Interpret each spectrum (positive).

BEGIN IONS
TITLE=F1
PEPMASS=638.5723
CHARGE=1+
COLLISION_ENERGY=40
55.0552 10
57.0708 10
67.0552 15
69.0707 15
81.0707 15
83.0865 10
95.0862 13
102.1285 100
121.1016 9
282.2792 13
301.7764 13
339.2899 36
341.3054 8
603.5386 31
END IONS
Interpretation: Composition C39H76NO5+; not identified further. Class: Glycerolipids. Estimated probability 1.00. tR 572 s.
Peaks: m/z 55.0552 C4H7+ | m/z 57.0708 C4H9+ | m/z 67.0552 C5H7+ | m/z 69.0707 C5H9+ | m/z 81.0707 C6H9+ | m/z 83.0865 C6H11+ | m/z 95.0862 C7H11+ | m/z 121.1016 C9H13+ | m/z 603.5386 C39H71O4+ loss of H2O + NH3

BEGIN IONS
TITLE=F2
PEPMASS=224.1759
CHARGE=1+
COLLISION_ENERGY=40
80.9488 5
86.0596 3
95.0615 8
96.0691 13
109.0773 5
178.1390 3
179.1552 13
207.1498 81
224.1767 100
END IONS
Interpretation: Composition C12H22N3O+; not identified further. Estimated probability 0.96. tR 572 s.
Peaks: m/z 95.0615 C5H7N2+ | m/z 109.0773 C6H9N2+ | m/z 179.1552 C11H19N2+ loss of CH3NO | m/z 207.1498 C12H19N2O+ loss of NH3 | m/z 224.1767 C12H22N3O+ (precursor)

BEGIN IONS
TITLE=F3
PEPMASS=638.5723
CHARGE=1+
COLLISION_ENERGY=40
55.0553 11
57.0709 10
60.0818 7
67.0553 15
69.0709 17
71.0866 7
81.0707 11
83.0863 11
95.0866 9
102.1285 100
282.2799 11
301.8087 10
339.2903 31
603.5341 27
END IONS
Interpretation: Composition C39H76NO5+; not identified further. Class: Glycerolipids. Estimated probability 1.00. tR 563 s.
Peaks: m/z 55.0553 C4H7+ | m/z 57.0709 C4H9+ | m/z 67.0553 C5H7+ | m/z 69.0709 C5H9+ | m/z 71.0866 C5H11+ | m/z 81.0707 C6H9+ | m/z 83.0863 C6H11+ | m/z 95.0866 C7H11+

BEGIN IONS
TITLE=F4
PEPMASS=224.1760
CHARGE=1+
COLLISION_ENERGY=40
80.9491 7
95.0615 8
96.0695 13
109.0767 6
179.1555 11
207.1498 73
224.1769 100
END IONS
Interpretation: Composition C12H22N3O+; not identified further. Estimated probability 0.96. tR 577 s.
Peaks: m/z 95.0615 C5H7N2+ | m/z 109.0767 C6H9N2+ | m/z 179.1555 C11H19N2+ loss of CH3NO | m/z 207.1498 C12H19N2O+ loss of NH3 | m/z 224.1769 C12H22N3O+ (precursor)

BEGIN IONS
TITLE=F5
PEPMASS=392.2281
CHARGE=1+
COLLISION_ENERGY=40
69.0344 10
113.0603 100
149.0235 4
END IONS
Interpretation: C18H34NO8+; most likely C18H30O8 as [M+NH4]+. No structure assigned. Estimated probability 0.98. tR 566 s.
Structure candidates for C18H30O8 [M+NH4]+, most likely first: C=C(C)C(=O)OCCOCCOCCOCCOCCOC(=O)C(=C)C (0.53) | not listed (0.47)
Peaks: m/z 69.0344 C4H5O+ | m/z 113.0603 C6H9O2+

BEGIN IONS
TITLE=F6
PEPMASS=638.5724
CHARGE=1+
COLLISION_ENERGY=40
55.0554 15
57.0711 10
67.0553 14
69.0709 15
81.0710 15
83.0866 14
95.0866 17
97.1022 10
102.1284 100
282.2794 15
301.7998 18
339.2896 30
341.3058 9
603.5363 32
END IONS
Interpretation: Composition C39H76NO5+; not identified further. Class: Glycerolipids. Estimated probability 1.00. tR 568 s.
Peaks: m/z 55.0554 C4H7+ | m/z 57.0711 C4H9+ | m/z 67.0553 C5H7+ | m/z 69.0709 C5H9+ | m/z 81.0710 C6H9+ | m/z 83.0866 C6H11+ | m/z 95.0866 C7H11+ | m/z 97.1022 C7H13+

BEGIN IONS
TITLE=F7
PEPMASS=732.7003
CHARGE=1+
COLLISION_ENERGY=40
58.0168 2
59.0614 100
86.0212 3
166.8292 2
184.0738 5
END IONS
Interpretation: Unassigned. tR 565 s.

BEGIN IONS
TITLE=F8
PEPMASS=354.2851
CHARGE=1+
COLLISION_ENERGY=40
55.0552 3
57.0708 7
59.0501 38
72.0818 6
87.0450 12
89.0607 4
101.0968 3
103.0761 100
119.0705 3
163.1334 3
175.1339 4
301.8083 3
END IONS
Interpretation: C17H40NO6+; most likely C17H36O6 as [M+NH4]+. No structure assigned. Class: Organooxygen compounds. Estimated probability 0.95. tR 566 s.
Structure candidates for C17H36O6 [M+NH4]+, most likely first: CCCCOCCOCCOCOCCOCCOCCCC (0.38) | not listed (0.62)
Peaks: m/z 57.0708 C4H9+ | m/z 59.0501 C3H7O+ | m/z 87.0450 C4H7O2+ | m/z 103.0761 C5H11O2+

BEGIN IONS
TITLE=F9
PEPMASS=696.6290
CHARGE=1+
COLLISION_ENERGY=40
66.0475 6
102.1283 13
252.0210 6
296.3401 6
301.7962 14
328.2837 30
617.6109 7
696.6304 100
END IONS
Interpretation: Unassigned. tR 564 s.

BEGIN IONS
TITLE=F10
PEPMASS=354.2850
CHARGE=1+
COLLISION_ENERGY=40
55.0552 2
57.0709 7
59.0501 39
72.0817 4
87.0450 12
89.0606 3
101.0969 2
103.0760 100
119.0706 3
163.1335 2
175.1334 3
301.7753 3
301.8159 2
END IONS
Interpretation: C17H40NO6+; most likely C17H36O6 as [M+NH4]+. No structure assigned. Class: Organooxygen compounds. Estimated probability 0.95. tR 571 s.
Structure candidates for C17H36O6 [M+NH4]+, most likely first: CCCCOCCOCCOCOCCOCCOCCCC (0.38) | not listed (0.62)
Peaks: m/z 57.0709 C4H9+ | m/z 59.0501 C3H7O+ | m/z 87.0450 C4H7O2+ | m/z 103.0760 C5H11O2+

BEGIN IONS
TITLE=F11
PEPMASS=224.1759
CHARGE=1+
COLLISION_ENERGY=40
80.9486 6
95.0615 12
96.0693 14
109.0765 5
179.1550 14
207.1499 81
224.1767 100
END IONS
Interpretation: Composition C12H22N3O+; not identified further. Estimated probability 0.96. tR 562 s.
Peaks: m/z 95.0615 C5H7N2+ | m/z 109.0765 C6H9N2+ | m/z 179.1550 C11H19N2+ loss of CH3NO | m/z 207.1499 C12H19N2O+ loss of NH3 | m/z 224.1767 C12H22N3O+ (precursor)

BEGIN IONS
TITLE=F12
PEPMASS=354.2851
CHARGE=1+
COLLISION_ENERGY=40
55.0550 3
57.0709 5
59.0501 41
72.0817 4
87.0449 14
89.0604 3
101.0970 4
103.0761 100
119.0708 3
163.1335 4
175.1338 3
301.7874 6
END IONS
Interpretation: C17H40NO6+; most likely C17H36O6 as [M+NH4]+. No structure assigned. Class: Organooxygen compounds. Estimated probability 0.95. tR 575 s.
Structure candidates for C17H36O6 [M+NH4]+, most likely first: CCCCOCCOCCOCOCCOCCOCCCC (0.38) | not listed (0.62)
Peaks: m/z 57.0709 C4H9+ | m/z 59.0501 C3H7O+ | m/z 87.0449 C4H7O2+ | m/z 103.0761 C5H11O2+

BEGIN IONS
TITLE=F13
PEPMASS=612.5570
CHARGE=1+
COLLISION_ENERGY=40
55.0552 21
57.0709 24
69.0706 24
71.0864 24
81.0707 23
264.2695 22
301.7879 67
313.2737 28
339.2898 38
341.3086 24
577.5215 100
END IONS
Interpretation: Composition C37H74NO5+; not identified further. Class: Glycerolipids. Estimated probability 1.00. tR 577 s.
Peaks: m/z 55.0552 C4H7+ | m/z 57.0709 C4H9+ | m/z 69.0706 C5H9+ | m/z 71.0864 C5H11+ | m/z 81.0707 C6H9+ | m/z 264.2695 C18H34N+ | m/z 577.5215 C37H69O4+ loss of H2O + NH3

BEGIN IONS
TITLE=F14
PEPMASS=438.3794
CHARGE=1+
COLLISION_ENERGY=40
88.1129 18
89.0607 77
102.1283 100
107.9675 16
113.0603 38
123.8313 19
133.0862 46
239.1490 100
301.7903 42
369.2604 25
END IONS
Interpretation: Composition C23H52NO6+; not identified further. Class: Organooxygen compounds. Estimated probability 0.96. tR 565 s.
Peaks: m/z 113.0603 C6H9O2+

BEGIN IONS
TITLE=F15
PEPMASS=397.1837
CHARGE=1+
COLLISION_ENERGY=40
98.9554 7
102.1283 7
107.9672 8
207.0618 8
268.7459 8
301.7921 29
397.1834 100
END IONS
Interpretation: Unassigned. tR 576 s.

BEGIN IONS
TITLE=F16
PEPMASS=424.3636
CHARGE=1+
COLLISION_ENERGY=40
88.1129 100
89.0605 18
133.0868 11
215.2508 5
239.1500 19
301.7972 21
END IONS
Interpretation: Composition C22H50NO6+; not identified further. Class: Organooxygen compounds. Estimated probability 0.94. tR 562 s.
Peaks: m/z 239.1500 C10H23O6+

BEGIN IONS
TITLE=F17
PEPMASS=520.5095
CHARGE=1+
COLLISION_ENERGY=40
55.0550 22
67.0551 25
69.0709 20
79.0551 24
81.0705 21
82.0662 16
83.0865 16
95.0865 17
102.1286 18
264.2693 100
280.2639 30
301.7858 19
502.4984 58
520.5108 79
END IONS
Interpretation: Composition C34H66NO2+; not identified further. Estimated probability 0.99. tR 572 s.
Peaks: m/z 55.0550 C4H7+ | m/z 67.0551 C5H7+ | m/z 69.0709 C5H9+ | m/z 79.0551 C6H7+ | m/z 81.0705 C6H9+ | m/z 82.0662 C5H8N+ | m/z 83.0865 C6H11+ | m/z 95.0865 C7H11+ | m/z 102.1286 C6H16N+ | m/z 264.2693 C18H34N+ | m/z 520.5108 C34H66NO2+ (precursor)

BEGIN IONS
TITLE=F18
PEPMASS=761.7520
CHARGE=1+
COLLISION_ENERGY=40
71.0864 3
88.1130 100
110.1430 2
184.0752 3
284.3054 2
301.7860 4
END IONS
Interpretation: Unassigned. tR 566 s.

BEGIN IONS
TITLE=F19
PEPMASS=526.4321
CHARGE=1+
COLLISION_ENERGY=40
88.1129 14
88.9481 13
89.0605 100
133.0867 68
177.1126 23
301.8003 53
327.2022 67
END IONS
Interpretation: C27H60NO8+; most likely C27H56O8 as [M+NH4]+. No structure assigned. Class: Organooxygen compounds. Estimated probability 0.95. tR 575 s.
Structure candidates for C27H56O8 [M+NH4]+, most likely first: CCCCCCCCCCCCCOCCOCCOCCOCCOCCOCCOCCO (0.19) | CCCCCCCCCCCC(C)OCCOCCOCCOCCOCCOCCOCCO (in silico) (0.10) | not listed (0.71)

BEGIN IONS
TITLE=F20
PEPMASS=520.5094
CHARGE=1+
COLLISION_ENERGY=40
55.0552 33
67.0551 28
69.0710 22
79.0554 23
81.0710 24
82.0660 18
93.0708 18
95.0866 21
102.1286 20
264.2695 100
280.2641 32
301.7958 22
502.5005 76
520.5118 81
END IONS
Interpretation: Composition C34H66NO2+; not identified further. Estimated probability 0.99. tR 577 s.
Peaks: m/z 55.0552 C4H7+ | m/z 67.0551 C5H7+ | m/z 69.0710 C5H9+ | m/z 79.0554 C6H7+ | m/z 81.0710 C6H9+ | m/z 82.0660 C5H8N+ | m/z 93.0708 C7H9+ | m/z 95.0866 C7H11+ | m/z 102.1286 C6H16N+ | m/z 264.2695 C18H34N+ | m/z 502.5005 C34H64NO+ loss of H2O | m/z 520.5118 C34H66NO2+ (precursor)

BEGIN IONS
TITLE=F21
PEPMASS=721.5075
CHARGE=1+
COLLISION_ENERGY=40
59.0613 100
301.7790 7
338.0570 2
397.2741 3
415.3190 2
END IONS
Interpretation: Unassigned. tR 574 s.

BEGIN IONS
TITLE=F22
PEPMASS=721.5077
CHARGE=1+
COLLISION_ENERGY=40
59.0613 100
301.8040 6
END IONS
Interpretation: Not annotated. tR 565 s.

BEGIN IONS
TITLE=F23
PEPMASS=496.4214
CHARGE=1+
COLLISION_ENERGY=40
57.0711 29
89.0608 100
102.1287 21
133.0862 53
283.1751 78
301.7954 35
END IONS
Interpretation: Composition C26H58NO7+; not identified further. Estimated probability 0.92. tR 575 s.
Peaks: m/z 57.0711 C4H9+

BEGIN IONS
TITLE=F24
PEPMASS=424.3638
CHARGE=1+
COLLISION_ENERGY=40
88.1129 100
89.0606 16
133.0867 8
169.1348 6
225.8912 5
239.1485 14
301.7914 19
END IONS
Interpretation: Composition C22H50NO6+; not identified further. Class: Organooxygen compounds. Estimated probability 0.94. tR 580 s.

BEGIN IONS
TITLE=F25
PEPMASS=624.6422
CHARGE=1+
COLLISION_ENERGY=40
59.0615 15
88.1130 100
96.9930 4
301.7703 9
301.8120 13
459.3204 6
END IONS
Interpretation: No confident match or formula. tR 577 s.

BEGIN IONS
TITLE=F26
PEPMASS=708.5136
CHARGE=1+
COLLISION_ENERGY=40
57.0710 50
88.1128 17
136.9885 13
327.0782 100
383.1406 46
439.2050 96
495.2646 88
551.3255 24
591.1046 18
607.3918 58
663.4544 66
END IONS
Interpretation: No annotation. tR 578 s.

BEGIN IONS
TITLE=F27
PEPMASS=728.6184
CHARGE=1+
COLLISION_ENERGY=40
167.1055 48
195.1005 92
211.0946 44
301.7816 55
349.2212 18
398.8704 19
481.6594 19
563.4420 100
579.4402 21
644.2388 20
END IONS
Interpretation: Unassigned. tR 576 s.

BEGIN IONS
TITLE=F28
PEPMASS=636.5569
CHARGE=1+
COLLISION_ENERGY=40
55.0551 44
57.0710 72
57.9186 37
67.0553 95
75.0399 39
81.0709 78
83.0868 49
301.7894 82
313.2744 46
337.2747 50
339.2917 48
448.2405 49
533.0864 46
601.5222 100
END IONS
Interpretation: diacylglycerol; DG 36:3; C39H70O5; [M+NH4]+. tR 571 s.
Peaks: m/z 55.0551 C4H7+ | m/z 57.0710 C4H9+ | m/z 67.0553 C5H7+ | m/z 81.0709 C6H9+ | m/z 83.0868 C6H11+ | m/z 339.2917 C21H39O3+ | m/z 601.5222 C39H69O4+ loss of H2O + NH3

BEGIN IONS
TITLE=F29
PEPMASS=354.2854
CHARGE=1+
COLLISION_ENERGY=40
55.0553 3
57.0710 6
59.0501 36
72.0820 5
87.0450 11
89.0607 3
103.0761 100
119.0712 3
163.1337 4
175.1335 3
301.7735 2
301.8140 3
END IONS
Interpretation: C17H40NO6+; most likely C17H36O6 as [M+NH4]+. No structure assigned. Class: Organooxygen compounds. Estimated probability 0.95. tR 579 s.
Structure candidates for C17H36O6 [M+NH4]+, most likely first: CCCCOCCOCCOCOCCOCCOCCCC (0.38) | not listed (0.62)
Peaks: m/z 57.0710 C4H9+ | m/z 59.0501 C3H7O+ | m/z 87.0450 C4H7O2+ | m/z 103.0761 C5H11O2+

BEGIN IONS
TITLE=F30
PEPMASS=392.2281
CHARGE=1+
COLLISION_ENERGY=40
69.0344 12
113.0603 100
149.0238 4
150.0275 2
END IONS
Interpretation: C18H34NO8+; most likely C18H30O8 as [M+NH4]+. No structure assigned. Estimated probability 0.98. tR 575 s.
Structure candidates for C18H30O8 [M+NH4]+, most likely first: C=C(C)C(=O)OCCOCCOCCOCCOCCOC(=O)C(=C)C (0.53) | not listed (0.47)
Peaks: m/z 69.0344 C4H5O+ | m/z 113.0603 C6H9O2+ | m/z 149.0238 C8H5O3+

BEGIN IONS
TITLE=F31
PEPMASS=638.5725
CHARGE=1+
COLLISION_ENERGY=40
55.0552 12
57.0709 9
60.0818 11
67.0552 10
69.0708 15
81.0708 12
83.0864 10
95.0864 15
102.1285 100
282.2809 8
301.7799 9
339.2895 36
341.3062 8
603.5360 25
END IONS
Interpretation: Composition C39H76NO5+; not identified further. Class: Glycerolipids. Estimated probability 1.00. tR 576 s.
Peaks: m/z 55.0552 C4H7+ | m/z 57.0709 C4H9+ | m/z 67.0552 C5H7+ | m/z 69.0708 C5H9+ | m/z 81.0708 C6H9+ | m/z 83.0864 C6H11+ | m/z 95.0864 C7H11+ | m/z 282.2809 C18H36NO+ | m/z 341.3062 C21H41O3+

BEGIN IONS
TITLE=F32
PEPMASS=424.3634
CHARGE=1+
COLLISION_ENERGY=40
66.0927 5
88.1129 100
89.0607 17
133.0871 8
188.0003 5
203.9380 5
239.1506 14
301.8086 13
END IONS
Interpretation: Composition C22H50NO6+; not identified further. Class: Organooxygen compounds. Estimated probability 0.94. tR 571 s.
Peaks: m/z 239.1506 C10H23O6+

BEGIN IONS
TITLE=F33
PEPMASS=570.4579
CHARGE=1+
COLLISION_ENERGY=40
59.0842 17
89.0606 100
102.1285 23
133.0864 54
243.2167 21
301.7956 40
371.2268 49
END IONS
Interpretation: Composition C29H64NO9+; not identified further. Class: Organooxygen compounds. Estimated probability 0.97. tR 576 s.
Peaks: m/z 89.0606 C4H9O2+ | m/z 133.0864 C6H13O3+

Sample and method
Instrument: Thermo Q Exactive HF hybrid Orbitrap
Run type: blank
Study: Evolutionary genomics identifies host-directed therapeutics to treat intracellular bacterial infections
